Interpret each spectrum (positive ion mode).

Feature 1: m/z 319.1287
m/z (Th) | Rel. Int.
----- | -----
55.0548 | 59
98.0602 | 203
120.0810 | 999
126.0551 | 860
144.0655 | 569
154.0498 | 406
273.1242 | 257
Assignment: Ion C16H19N2O5+, likely [M+H]+ of C16H18N2O5; structure open. Class: Carboxylic acids and derivatives. (p = 0.98). RT 167 s.
Peak assignments: 55.0548 C4H7+; 98.0602 C5H8NO+; 120.0810 C8H10N+; 126.0551 C6H8NO2+; 144.0655 C6H10NO3+; 154.0498 C7H8NO3+; 273.1242 C15H17N2O3+ (loss of CH2O2)

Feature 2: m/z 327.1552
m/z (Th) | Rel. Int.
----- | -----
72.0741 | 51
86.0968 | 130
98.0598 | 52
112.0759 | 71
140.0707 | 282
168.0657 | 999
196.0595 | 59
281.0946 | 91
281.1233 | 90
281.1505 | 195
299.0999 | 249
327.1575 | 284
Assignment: Ion C15H23N2O6+, likely [M+H]+ of C15H22N2O6; structure open. Class: Carboxylic acids and derivatives. (p = 0.95). RT 168 s.
Peak assignments: 86.0968 C5H12N+; 98.0598 C5H8NO+; 112.0759 C6H10NO+; 140.0707 C7H10NO2+; 168.0657 C8H10NO3+; 281.1505 C14H21N2O4+ (loss of CH2O2); 327.1575 C15H23N2O6+ (precursor)

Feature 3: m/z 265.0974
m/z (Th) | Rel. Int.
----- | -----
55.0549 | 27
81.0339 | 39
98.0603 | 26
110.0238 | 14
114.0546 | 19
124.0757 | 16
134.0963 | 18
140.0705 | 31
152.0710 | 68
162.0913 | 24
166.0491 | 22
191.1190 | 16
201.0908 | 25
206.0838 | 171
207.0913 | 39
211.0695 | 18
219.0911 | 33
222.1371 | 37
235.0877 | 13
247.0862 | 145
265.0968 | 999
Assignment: Ion C16H13N2O2+, likely [M+H]+ of C16H12N2O2; structure open. (p = 0.97). RT 168 s.
Structure candidates for C16H12N2O2 [M+H]+, most likely first: Perlolyrine, OCc1ccc(-c2nccc3c2[nH]c2ccccc23)o1, p=45%; [2-(9H-pyrido[3,4-b]indol-1-yl)furan-3-yl]methanol, OCc1ccoc1-c1nccc2c1[nH]c1ccccc12, p=25%; OCc1ccc(-c2nccc3[nH]c4ccccc4c23)o1, p=6%; not listed, p=24%
Peak assignments: 55.0549 C4H7+; 81.0339 C5H5O+; 110.0238 C5H4NO2+; 206.0838 C14H10N2+•; 207.0913 C14H11N2+ (loss of C2H2O2); 235.0877 C15H11N2O+ (loss of CH2O); 247.0862 C16H11N2O+ (loss of H2O); 265.0968 C16H13N2O2+ (precursor)

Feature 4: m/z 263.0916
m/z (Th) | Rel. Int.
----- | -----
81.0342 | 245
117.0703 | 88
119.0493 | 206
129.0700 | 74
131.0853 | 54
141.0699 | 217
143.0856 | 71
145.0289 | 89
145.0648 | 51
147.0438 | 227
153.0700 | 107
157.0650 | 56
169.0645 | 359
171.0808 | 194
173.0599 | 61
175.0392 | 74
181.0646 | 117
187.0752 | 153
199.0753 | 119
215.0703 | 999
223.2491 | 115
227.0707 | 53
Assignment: Ion C14H15O5+, likely [M+H]+ of C14H14O5; structure open. (p = 0.91). RT 170 s.
Peak assignments: 81.0342 C5H5O+; 117.0703 C9H9+; 119.0493 C8H7O+; 129.0700 C10H9+; 131.0853 C10H11+; 141.0699 C11H9+; 143.0856 C11H11+; 145.0289 C9H5O2+; 145.0648 C10H9O+; 147.0438 C9H7O2+; 153.0700 C12H9+; 157.0650 C11H9O+; 169.0645 C12H9O+ (loss of C2H6O4); 171.0808 C12H11O+ (loss of C2H4O4); 173.0599 C11H9O2+ (loss of C3H6O3); 175.0392 C10H7O3+ (loss of C4H8O2); 181.0646 C13H9O+ (loss of CH6O4); 187.0752 C12H11O2+ (loss of C2H4O3); 199.0753 C13H11O2+ (loss of CH2O2 + H2O); 215.0703 C13H11O3+ (loss of CH4O2); 227.0707 C14H11O3+ (loss of 2 H2O)

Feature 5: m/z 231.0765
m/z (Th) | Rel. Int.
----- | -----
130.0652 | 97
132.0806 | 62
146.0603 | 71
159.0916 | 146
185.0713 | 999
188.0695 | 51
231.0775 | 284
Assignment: Composition C12H11N2O3+; not identified further. (p = 0.99). RT 173 s.
Peak assignments: 130.0652 C9H8N+; 132.0806 C9H10N+ (loss of C3HNO3); 146.0603 C9H8NO+ (loss of C3H3NO2); 159.0916 C10H11N2+ (loss of C2O3); 185.0713 C11H9N2O+ (loss of CH2O2); 231.0775 C12H11N2O3+ (precursor)

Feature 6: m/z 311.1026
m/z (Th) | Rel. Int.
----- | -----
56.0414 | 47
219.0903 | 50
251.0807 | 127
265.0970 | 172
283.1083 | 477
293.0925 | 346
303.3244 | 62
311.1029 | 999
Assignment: Composition C17H15N2O4+; not identified further. (p = 1.00). RT 184 s.
Peak assignments: 265.0970 C16H13N2O2+ (loss of CH2O2); 283.1083 C16H15N2O3+ (loss of CO); 293.0925 C17H13N2O3+ (loss of H2O); 311.1029 C17H15N2O4+ (precursor)

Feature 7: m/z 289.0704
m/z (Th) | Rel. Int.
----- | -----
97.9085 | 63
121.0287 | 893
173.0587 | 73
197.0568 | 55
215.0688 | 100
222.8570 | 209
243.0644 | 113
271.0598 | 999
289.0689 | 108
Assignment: Ion C15H13O6+, likely [M+H]+ of C15H12O6; structure open. (p = 0.92). RT 186 s.
Peak assignments: 121.0287 C7H5O2+; 271.0598 C15H11O5+ (loss of H2O); 289.0689 C15H13O6+ (precursor)

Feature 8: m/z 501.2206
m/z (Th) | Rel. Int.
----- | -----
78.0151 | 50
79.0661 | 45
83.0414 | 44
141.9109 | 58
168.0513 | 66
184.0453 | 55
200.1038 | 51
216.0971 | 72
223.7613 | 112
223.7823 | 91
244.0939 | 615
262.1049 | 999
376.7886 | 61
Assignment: Composition C24H34N2NaO8+; not identified further. (p = 0.97). RT 187 s.
Peak assignments: 168.0513 C4H10NO6+; 184.0453 C4H10NO7+; 244.0939 C12H15NNaO3+; 262.1049 C12H17NNaO4+

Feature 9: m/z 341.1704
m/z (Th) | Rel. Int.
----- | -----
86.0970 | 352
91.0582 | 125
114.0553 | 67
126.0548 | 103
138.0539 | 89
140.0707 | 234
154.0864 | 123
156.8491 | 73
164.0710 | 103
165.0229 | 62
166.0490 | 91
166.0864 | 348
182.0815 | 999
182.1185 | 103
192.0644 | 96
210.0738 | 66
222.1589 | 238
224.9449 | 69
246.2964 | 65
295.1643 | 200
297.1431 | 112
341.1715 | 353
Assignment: Composition C16H25N2O6+; not identified further. Class: Carboxylic acids and derivatives. (p = 0.99). RT 189 s.
Peak assignments: 86.0970 C5H12N+; 114.0553 C5H8NO2+; 126.0548 C6H8NO2+; 140.0707 C7H10NO2+; 154.0864 C8H12NO2+; 164.0710 C9H10NO2+; 166.0864 C9H12NO2+; 182.0815 C9H12NO3+; 182.1185 C10H16NO2+; 341.1715 C16H25N2O6+ (precursor)

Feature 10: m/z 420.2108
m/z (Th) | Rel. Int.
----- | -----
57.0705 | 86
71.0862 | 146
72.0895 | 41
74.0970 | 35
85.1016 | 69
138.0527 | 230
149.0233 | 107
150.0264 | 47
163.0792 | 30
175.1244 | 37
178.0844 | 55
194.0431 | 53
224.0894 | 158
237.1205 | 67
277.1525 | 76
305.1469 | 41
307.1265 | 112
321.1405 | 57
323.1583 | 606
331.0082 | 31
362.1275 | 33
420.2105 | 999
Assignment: Ion C19H31N3NaO6+, likely [M+Na]+ of C19H31N3O6; structure open. Class: Carboxylic acids and derivatives. (p = 0.98). RT 198 s.
Peak assignments: 57.0705 C4H9+; 71.0862 C5H11+; 74.0970 C4H12N+; 85.1016 C6H13+; 138.0527 C5H9NNaO2+; 149.0233 C8H5O3+; 178.0844 C8H13NNaO2+; 194.0431 C7H9NNaO4+; 224.0894 C9H15NNaO4+; 237.1205 C10H18N2NaO3+; 277.1525 C13H22N2NaO3+; 305.1469 C14H22N2NaO4+; 307.1265 C13H20N2NaO5+; 323.1583 C14H24N2NaO5+ (loss of C5H7NO); 420.2105 C19H31N3NaO6+ (precursor)

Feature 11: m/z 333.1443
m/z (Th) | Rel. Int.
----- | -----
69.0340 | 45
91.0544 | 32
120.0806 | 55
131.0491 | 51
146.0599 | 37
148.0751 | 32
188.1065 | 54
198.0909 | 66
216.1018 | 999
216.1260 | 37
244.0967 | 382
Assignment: Composition C17H21N2O5+; not identified further. Class: Carboxylic acids and derivatives. (p = 0.96). RT 198 s.
Peak assignments: 69.0340 C4H5O+; 120.0806 C8H10N+; 131.0491 C9H7O+; 188.1065 C12H14NO+; 198.0909 C13H12NO+; 216.1018 C13H14NO2+; 244.0967 C14H14NO3+ (loss of C3H7NO2)

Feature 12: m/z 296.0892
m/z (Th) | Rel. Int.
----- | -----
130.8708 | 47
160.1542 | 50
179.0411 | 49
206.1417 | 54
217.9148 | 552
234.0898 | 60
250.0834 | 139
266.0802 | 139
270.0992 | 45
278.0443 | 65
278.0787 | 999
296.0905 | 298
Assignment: Composition C15H15NNaO4+; not identified further. Another ion of the same compound would help confirm this. (p = 0.97). RT 200 s.
Peak assignments: 234.0898 C14H13NNaO+ (loss of CH2O3); 250.0834 C14H13NNaO2+ (loss of CH2O2); 266.0802 C14H13NNaO3+ (loss of CH2O); 278.0787 C15H13NNaO3+ (loss of H2O); 296.0905 C15H15NNaO4+ (precursor)

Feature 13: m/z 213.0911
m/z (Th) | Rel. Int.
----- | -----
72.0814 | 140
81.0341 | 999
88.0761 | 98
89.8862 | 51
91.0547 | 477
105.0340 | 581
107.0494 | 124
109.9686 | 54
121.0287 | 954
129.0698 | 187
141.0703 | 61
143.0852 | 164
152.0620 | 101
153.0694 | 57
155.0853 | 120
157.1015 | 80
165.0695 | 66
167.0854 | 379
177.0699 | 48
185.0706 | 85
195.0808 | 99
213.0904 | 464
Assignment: Composition C14H13O2+; not identified further. (p = 1.00). RT 202 s.
Peak assignments: 81.0341 C5H5O+; 91.0547 C7H7+; 105.0340 C7H5O+; 107.0494 C7H7O+; 121.0287 C7H5O2+ (loss of C7H8); 129.0698 C10H9+ (loss of C4H4O2); 141.0703 C11H9+ (loss of C3H4O2); 143.0852 C11H11+ (loss of C3H2O2); 152.0620 C12H8+•; 153.0694 C12H9+ (loss of C2H4O2); 155.0853 C12H11+ (loss of C2H2O2); 157.1015 C12H13+ (loss of C2O2); 165.0695 C13H9+ (loss of CH4O2); 167.0854 C13H11+ (loss of CH2O2); 177.0699 C14H9+ (loss of 2 H2O); 195.0808 C14H11O+ (loss of H2O); 213.0904 C14H13O2+ (precursor)

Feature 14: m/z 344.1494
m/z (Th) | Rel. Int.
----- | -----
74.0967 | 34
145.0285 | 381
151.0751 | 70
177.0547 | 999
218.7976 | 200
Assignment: Composition C19H22NO5+; not identified further. Class: Cinnamic acids and derivatives. (p = 1.00). RT 205 s.
Peak assignments: 145.0285 C9H5O2+; 151.0751 C9H11O2+; 177.0547 C10H9O3+

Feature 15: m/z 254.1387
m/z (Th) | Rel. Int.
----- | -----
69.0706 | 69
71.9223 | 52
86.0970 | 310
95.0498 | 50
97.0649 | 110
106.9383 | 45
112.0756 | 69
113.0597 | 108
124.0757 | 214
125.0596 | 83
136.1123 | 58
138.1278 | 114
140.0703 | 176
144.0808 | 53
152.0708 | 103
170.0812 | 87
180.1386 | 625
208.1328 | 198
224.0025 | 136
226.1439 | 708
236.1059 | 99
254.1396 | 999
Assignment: Composition C13H20NO4+; not identified further. Class: Carboxylic acids and derivatives. (p = 0.99). RT 206 s.
Peak assignments: 69.0706 C5H9+; 86.0970 C5H12N+; 95.0498 C6H7O+; 97.0649 C6H9O+; 112.0756 C6H10NO+; 113.0597 C6H9O2+; 124.0757 C7H10NO+; 125.0596 C7H9O2+; 136.1123 C9H14N+; 138.1278 C9H16N+; 140.0703 C7H10NO2+; 144.0808 C10H10N+; 152.0708 C8H10NO2+; 170.0812 C8H12NO3+ (loss of C5H8O); 180.1386 C11H18NO+ (loss of C2H2O3); 208.1328 C12H18NO2+ (loss of CH2O2); 226.1439 C12H20NO3+ (loss of CO); 254.1396 C13H20NO4+ (precursor)

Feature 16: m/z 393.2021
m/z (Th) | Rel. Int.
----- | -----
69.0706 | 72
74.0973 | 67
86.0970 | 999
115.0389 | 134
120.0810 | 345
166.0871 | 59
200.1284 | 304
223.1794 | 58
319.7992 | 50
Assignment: Ion C20H29N2O6+, likely [M+H]+ of C20H28N2O6; structure open. Class: Carboxylic acids and derivatives. (p = 0.99). RT 207 s.
Peak assignments: 69.0706 C5H9+; 74.0973 C4H12N+; 86.0970 C5H12N+; 115.0389 C5H7O3+; 120.0810 C8H10N+; 166.0871 C9H12NO2+; 200.1284 C10H18NO3+

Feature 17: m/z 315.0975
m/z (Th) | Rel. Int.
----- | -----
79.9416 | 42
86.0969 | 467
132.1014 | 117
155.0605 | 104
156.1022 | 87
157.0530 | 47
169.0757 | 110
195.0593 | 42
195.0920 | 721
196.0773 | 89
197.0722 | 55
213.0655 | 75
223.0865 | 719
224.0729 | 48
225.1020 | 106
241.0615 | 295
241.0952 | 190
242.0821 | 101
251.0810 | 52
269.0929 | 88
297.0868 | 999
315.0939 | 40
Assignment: Ion C16H15N2O5+, likely [M+H]+ of C16H14N2O5; structure open. (p = 0.98). RT 210 s.
Peak assignments: 155.0605 C10H7N2+; 169.0757 C11H9N2+; 195.0920 C13H11N2+; 197.0722 C12H9N2O+; 213.0655 C12H9N2O2+; 223.0865 C14H11N2O+ (loss of C2H4O4); 225.1020 C14H13N2O+ (loss of C2H2O4); 241.0615 C13H9N2O3+ (loss of C3H6O2); 242.0821 C14H12NO3+ (loss of C2H3NO2); 251.0810 C15H11N2O2+ (loss of CH2O2 + H2O); 269.0929 C15H13N2O3+ (loss of CH2O2); 297.0868 C16H13N2O4+ (loss of H2O)

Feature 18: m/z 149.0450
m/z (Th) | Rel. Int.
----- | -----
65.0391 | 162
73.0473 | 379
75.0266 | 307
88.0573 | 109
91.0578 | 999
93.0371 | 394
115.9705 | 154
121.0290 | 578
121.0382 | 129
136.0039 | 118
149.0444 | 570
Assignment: No annotation. RT 217 s.

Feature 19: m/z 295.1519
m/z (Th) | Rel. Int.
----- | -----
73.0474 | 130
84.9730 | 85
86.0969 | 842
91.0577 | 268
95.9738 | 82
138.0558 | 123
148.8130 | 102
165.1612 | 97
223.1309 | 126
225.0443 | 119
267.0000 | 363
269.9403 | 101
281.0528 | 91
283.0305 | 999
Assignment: Unknown. RT 219 s.

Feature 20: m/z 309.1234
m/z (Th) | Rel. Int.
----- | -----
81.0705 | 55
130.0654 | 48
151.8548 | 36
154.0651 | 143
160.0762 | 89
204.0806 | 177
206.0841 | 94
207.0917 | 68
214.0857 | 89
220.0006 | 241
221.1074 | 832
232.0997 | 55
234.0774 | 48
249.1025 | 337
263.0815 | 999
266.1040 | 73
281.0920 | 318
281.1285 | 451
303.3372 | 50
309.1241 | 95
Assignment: Ion C18H17N2O3+, likely [M+H]+ of C18H16N2O3; structure open. (p = 0.77). RT 224 s.
Peak assignments: 81.0705 C6H9+; 130.0654 C9H8N+; 154.0651 C11H8N+; 160.0762 C10H10NO+; 204.0806 C15H10N+; 207.0917 C14H11N2+; 214.0857 C13H12NO2+ (loss of C5H5NO); 221.1074 C15H13N2+ (loss of C3H4O3); 249.1025 C16H13N2O+ (loss of C2H4O2); 263.0815 C16H11N2O2+ (loss of C2H6O); 281.0920 C16H13N2O3+ (loss of C2H4); 281.1285 C17H17N2O2+ (loss of CO); 309.1241 C18H17N2O3+ (precursor)

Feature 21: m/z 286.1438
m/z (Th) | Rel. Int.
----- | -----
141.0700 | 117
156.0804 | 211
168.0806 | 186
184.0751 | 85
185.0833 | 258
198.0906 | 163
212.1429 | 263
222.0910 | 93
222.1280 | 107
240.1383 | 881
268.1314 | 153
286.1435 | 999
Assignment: Composition C17H20NO3+; not identified further. (p = 1.00). RT 227 s.
Peak assignments: 141.0700 C11H9+; 156.0804 C11H10N+; 168.0806 C12H10N+; 184.0751 C12H10NO+; 185.0833 C12H11NO+•; 212.1429 C15H18N+ (loss of C2H2O3); 222.0910 C15H12NO+ (loss of C2H8O2); 222.1280 C16H16N+ (loss of CH2O2 + H2O); 240.1383 C16H18NO+ (loss of CH2O2); 286.1435 C17H20NO3+ (precursor)

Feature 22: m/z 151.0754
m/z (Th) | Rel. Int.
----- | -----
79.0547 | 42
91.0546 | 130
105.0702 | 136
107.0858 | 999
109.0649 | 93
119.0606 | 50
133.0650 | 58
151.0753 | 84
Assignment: Ion C9H11O2+, likely [M+H]+ of C9H10O2; structure open. Class: Benzene and substituted derivatives. (p = 0.99). RT 228 s.
Structure candidates for C9H10O2 [M+H]+, most likely first: 3,4-Dimethylbenzoic acid, Cc1ccc(C(=O)O)cc1C, p=23%; Hydrocinnamic acid, O=C(O)CCc1ccccc1, p=9%; 3,5-dimethylbenzoic acid, Cc1cc(C)cc(C(=O)O)c1, p=8%; 2,3-dimethylbenzoic acid, Cc1cccc(C(=O)O)c1C, p=7%; 2,4-dimethylbenzoic acid, Cc1ccc(C(=O)O)c(C)c1, p=5%; not listed, p=48%
Peak assignments: 79.0547 C6H7+ (loss of C3H4O2); 91.0546 C7H7+ (loss of C2H4O2); 105.0702 C8H9+ (loss of CH2O2); 107.0858 C8H11+ (loss of CO2); 109.0649 C7H9O+ (loss of C2H2O); 133.0650 C9H9O+ (loss of H2O); 151.0753 C9H11O2+ (precursor)

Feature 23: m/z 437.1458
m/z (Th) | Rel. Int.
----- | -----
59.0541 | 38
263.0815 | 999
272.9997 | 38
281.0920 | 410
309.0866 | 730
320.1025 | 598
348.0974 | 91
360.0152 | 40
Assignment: Ion C22H21N4O6+, likely [M+H]+ of C22H20N4O6; structure open. (p = 0.94). RT 228 s.
Peak assignments: 263.0815 C16H11N2O2+; 281.0920 C16H13N2O3+; 309.0866 C17H13N2O4+

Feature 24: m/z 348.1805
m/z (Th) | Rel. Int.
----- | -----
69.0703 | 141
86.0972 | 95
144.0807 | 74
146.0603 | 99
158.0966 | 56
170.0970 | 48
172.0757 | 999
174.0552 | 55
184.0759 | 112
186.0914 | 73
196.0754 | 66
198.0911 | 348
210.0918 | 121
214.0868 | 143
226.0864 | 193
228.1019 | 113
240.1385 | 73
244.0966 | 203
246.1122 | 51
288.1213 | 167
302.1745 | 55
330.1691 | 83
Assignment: Composition C19H26NO5+; not identified further. (p = 0.99). RT 231 s.
Peak assignments: 69.0703 C5H9+; 86.0972 C5H12N+; 144.0807 C10H10N+; 146.0603 C9H8NO+; 158.0966 C11H12N+; 170.0970 C12H12N+; 172.0757 C11H10NO+; 174.0552 C10H8NO2+; 184.0759 C12H10NO+; 186.0914 C12H12NO+; 198.0911 C13H12NO+; 214.0868 C13H12NO2+; 228.1019 C14H14NO2+; 240.1385 C16H18NO+; 244.0966 C14H14NO3+; 246.1122 C14H16NO3+

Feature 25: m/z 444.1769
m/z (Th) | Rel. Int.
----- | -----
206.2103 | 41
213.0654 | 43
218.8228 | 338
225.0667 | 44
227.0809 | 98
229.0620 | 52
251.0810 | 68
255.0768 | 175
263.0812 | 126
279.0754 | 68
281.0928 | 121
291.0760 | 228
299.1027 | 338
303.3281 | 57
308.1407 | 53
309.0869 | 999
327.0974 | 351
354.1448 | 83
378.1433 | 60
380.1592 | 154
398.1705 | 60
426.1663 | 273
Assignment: Ion C22H26N3O7+, likely [M+H]+ of C22H25N3O7; structure open. Class: Harmala alkaloids. (p = 0.97). RT 233 s.
Peak assignments: 213.0654 C12H9N2O2+; 225.0667 C13H9N2O2+; 229.0620 C12H9N2O3+; 251.0810 C15H11N2O2+; 255.0768 C14H11N2O3+; 263.0812 C16H11N2O2+; 281.0928 C16H13N2O3+; 299.1027 C16H15N2O4+; 308.1407 C18H18N3O2+; 309.0869 C17H13N2O4+; 327.0974 C17H15N2O5+; 354.1448 C19H20N3O4+ (loss of C3H6O3); 380.1592 C18H24N2O7+•; 426.1663 C22H24N3O6+ (loss of H2O)

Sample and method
The study covers: Botrytis cinerea, Bacillus subtilis
Instrument: Q Exactive HF
Preparation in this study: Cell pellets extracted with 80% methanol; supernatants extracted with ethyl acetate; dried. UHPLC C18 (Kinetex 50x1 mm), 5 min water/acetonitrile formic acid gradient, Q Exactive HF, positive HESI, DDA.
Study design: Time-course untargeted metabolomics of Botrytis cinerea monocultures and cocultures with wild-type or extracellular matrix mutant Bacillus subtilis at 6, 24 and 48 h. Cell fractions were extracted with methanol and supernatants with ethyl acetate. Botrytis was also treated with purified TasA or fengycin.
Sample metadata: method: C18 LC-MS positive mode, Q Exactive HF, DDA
Study: Botrytis-Bacillus - Interaction
MassIVE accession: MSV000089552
